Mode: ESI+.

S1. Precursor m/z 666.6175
69.0694,446 = C5H9+
95.0870,534
97.1008,1088 = C7H13+
105.0697,421 = C8H9+
123.1178,895
127.1432,1000
135.1160,1897 = C10H15+
149.1303,486
161.1243,432
175.1444,984
189.1647,922
203.1799,635
215.1722,715
257.2235,665
259.2384,546
287.2708,461
369.3479,10000
582.0069,1530
Call: CE 18:2, C45H76O2, [M+NH4]+; cholesteryl ester by its class-specific fragments. RT 10.5 min.

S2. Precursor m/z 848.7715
43.0555,240
69.0695,318
95.0830,670
113.0922,314
175.1535,275
239.2442,237
263.2382,267
549.4905,1649
551.4992,4988
551.6833,332
552.4934,211
553.9172,236
557.6216,231
575.5027,10000 = C37H67O4+
576.5012,376
577.5126,1432
603.5449,441
848.7667,313 = precursor
Call: Level 3: TG 50:2 | C53H98O6 | [M+NH4]+. Sum composition; the individual chains are not resolved. RT 10.6 min.

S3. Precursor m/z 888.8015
59.0655,1074
69.0461,1069
69.0717,866
109.1008,1287 = C8H13+
222.7484,995
263.2439,1016
349.2378,1685 = C24H31NO+•
547.9608,782
577.5114,1282
587.5018,925 = C38H67O4+
589.5264,10000
591.5322,6187 = C38H71O4+
601.5170,4397 = C39H69O4+
603.5317,2001 = C39H71O4+
615.5241,1628
617.5622,801
871.7621,1584
888.7982,2000 = precursor
Call: The ion is C56H106NO6+. Likely class: Glycerolipids. (p = 1.00). RT 10.7 min.

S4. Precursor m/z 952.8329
67.0590,764
69.0426,950
109.0983,1993
151.1447,753
215.1808,862
243.2047,682
269.2158,767
317.2820,772 = C22H37O+
371.3143,695 = C22H43O4+
603.5314,10000 = C39H71O4+
603.6783,795 = C43H87+
604.5283,827 = C38H70NO4+
631.5529,716
651.5377,819
653.5463,5723 = C43H73O4+
654.5452,2335 = C42H72NO4+
917.7819,764
935.8146,1493
Call: The ion is C61H110NO6+. Likely class: Glycerolipids. (p = 1.00). RT 10.8 min.

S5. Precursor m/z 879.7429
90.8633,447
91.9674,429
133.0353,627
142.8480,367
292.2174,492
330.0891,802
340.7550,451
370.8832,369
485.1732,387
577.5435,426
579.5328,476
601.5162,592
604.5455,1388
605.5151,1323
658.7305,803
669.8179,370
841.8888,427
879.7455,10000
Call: Not annotated. RT 10.8 min.

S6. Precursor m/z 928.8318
69.0442,1008
83.0869,767
95.0827,1896
186.1426,680
204.1757,610
245.2335,990
270.2178,857
287.2320,1091
601.5187,4448 = C39H69O4+
601.5955,641
603.5385,2161
605.5551,693
606.5427,869 = C38H72NO4+
628.5344,1035
629.5499,10000 = C41H73O4+
630.5686,629
631.5748,4719
808.0080,805
Call: The ion is C59H110NO6+. Likely class: Glycerolipids. (p = 1.00). RT 10.9 min.

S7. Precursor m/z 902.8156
109.0971,376
321.2726,354
601.5132,4399
603.5353,10000 = C39H71O4+
603.7161,362
604.5590,1238
604.6649,409
604.7816,414
605.5558,3184
605.6490,746
606.5327,500
606.5984,295
607.4303,365
624.5844,430
629.5452,1722
630.5157,322
885.7749,556
902.8265,974
Call: Level 3: TG 54:3 | C57H104O6 | [M+NH4]+. RT 11.0 min.

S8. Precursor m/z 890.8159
71.1033,685
162.8272,771
293.0488,886
385.7653,696
412.3115,681
564.2327,1893
575.5042,885
589.3190,974
591.5358,10000
591.6758,791
592.3692,767
593.5322,840
595.4836,951
603.5341,4243 = C39H71O4+
617.5892,667
634.8051,1295
710.2311,658
848.7855,720
Call: [M+NH4]+ of TG 53:2, C56H104O6 (rule-based lipid annotation). RT 11.0 min.

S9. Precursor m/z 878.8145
71.0852,2871 = C5H11+
111.1110,1982
231.8730,1519
476.4793,847 = C32H62NO+
551.5042,4556
577.5132,8447
577.8253,839
578.5161,3162
579.5417,4905
579.6528,968
582.2375,1516
604.5592,1929
605.5443,10000
606.5485,1265
632.3459,984
633.5604,906
874.4119,1063
878.8260,1527
Call: Level 3: TG 52:1 | C55H104O6 | [M+NH4]+. RT 11.2 min.

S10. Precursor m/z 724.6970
81.0666,314
85.1020,334
109.0994,360
121.0981,306
135.1157,1035 = C10H15+
147.1131,450
149.1281,467
161.1334,1042
175.1486,441
189.1567,350
203.1788,327
205.1933,394
217.1917,359
243.2046,443
259.2376,328
271.2452,367
369.3517,10000 = C27H45+
370.3590,545
Call: cholesteryl ester; CE 22:1; C49H86O2; [M+NH4]+. RT 11.7 min.

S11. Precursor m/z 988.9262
147.1161,3982 = C11H15+
577.5063,10000 = C36H67NO4+•
577.5790,3008
603.5280,8232
603.5911,1887
605.5508,5796 = C39H73O4+
606.5832,2107
633.5882,2888
661.5995,3452 = C42H79NO4+•
687.6364,7607
689.6394,5913 = C45H85O4+
690.6232,2710
690.6741,2021 = C45H88NO3+
691.6440,3110
715.6483,3831
716.6646,1952 = C47H88O4+•
804.4796,2073
953.8273,2040
Call: The ion is C63H122NO6+. Likely class: Glycerolipids. (p = 0.99). RT 12.0 min.

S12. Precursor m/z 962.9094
300.1456,4297
313.2622,1466
551.4955,6748
577.5157,6152 = C37H69O4+
578.5088,2803
579.5329,4963 = C37H71O4+
579.8931,1140
605.5320,1024
661.6097,6006 = C43H81O4+
661.7123,1005
662.6111,993
663.6232,8364
674.5392,1293
689.6439,10000 = C45H85O4+
689.7963,1086
714.4127,2590
927.8474,1633
962.9091,1414 = precursor
Call: [M+NH4]+ of TG 58:1, C61H116O6 (rule-based lipid annotation). Only the total of carbons and double bonds is known. RT 12.0 min.

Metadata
Species: Rattus norvegicus
This injection: treatment: whole grain + resistant starch; method: lipidomics CSH MS/MS positive; material: plasma; group: pooled sample per diet group
Dataset: Metabolomics Workbench ST000343 - GNPS - Modification of metabolites by gut microbiota in response to diet
Repository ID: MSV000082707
